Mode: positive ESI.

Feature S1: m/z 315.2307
105.0713, 32 = C8H9+
117.0707, 94 = C9H9+
118.0731, 23
119.0846, 63 = C9H11+
120.0900, 28
128.0614, 29
129.0695, 58 = C10H9+
130.0769, 23
131.0852, 100 = C10H11+
141.0663, 32
143.0844, 67 = C11H11+
145.1005, 65 = C11H13+
147.0784, 34 = C10H11O+
159.1155, 27 = C12H15+
161.0959, 23 = C11H13O+
167.0846, 27 = C13H11+
169.1008, 25 = C13H13+
171.1167, 30 = C13H15+
173.1349, 24
180.0948, 24
185.1322, 28 = C14H17+
197.1281, 29
Annotation?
Composition C21H31O2+; not identified further. Confidence 0.99. tR 411 s.

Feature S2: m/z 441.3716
107.0859, 71 = C8H11+
109.1014, 100 = C8H13+
119.0848, 44 = C9H11+
121.1003, 44 = C9H13+
123.1187, 81
125.0957, 49 = C8H13O+
133.0996, 86 = C10H13+
135.1180, 62 = C10H15+
137.1307, 56 = C10H17+
143.1047, 62 = C8H15O2+
145.0985, 51
147.1136, 72
149.1315, 57 = C11H17+
157.1009, 63 = C12H13+
159.1151, 47 = C12H15+
161.1331, 64 = C12H17+
163.1480, 67 = C12H19+
173.1320, 67 = C13H17+
189.1619, 45 = C14H21+
201.1658, 69
229.1963, 46 = C17H25+
283.2388, 87 = C21H31+
Annotation?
Composition C30H49O2+; not identified further. Confidence 0.97. tR 455 s.

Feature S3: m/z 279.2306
91.0554, 15 = C7H7+
93.0697, 13 = C7H9+
95.0857, 100 = C7H11+
107.0835, 34 = C8H11+
109.1008, 54 = C8H13+
118.0773, 13
120.0883, 15
121.0629, 13 = C8H9O+
121.1018, 24 = C9H13+
123.1140, 14
124.1213, 15
133.1094, 15
146.0997, 13
147.1182, 13 = C11H15+
149.0953, 14 = C10H13O+
150.8281, 14
151.1460, 19 = C11H19+
161.1298, 22
173.1286, 16
175.1489, 19 = C13H19+
187.1480, 14
209.1523, 13 = C13H21O2+
Which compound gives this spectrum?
Composition C18H31O2+; not identified further. Confidence 0.93. tR 452 s.

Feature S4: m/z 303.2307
91.0536, 48 = C7H7+
93.0713, 41 = C7H9+
95.0842, 28 = C7H11+
105.0707, 35 = C8H9+
107.0858, 44 = C8H11+
115.0567, 31
117.0706, 100 = C9H9+
118.0744, 41
119.0866, 39 = C9H11+
121.0640, 29 = C8H9O+
129.0687, 27 = C10H9+
131.0872, 38
142.0758, 48
143.0846, 79 = C11H11+
145.1011, 52 = C11H13+
147.0810, 34 = C10H11O+
154.0826, 27
159.1152, 58 = C12H15+
161.1305, 42 = C12H17+
169.1040, 26
173.0982, 36
201.1234, 38
Annotation?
Composition C20H31O2+; not identified further. Confidence 0.99. tR 382 s.

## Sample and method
Organism listed for the study: Scleractinia
Instrument: maXis
Preparation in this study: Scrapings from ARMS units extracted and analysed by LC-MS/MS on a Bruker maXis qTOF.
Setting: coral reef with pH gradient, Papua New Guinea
Method: maXis qTOF LC-MS
Material: ARMS unit scrapings
Title: Papua New Guinea pH gradient ARMS
Repository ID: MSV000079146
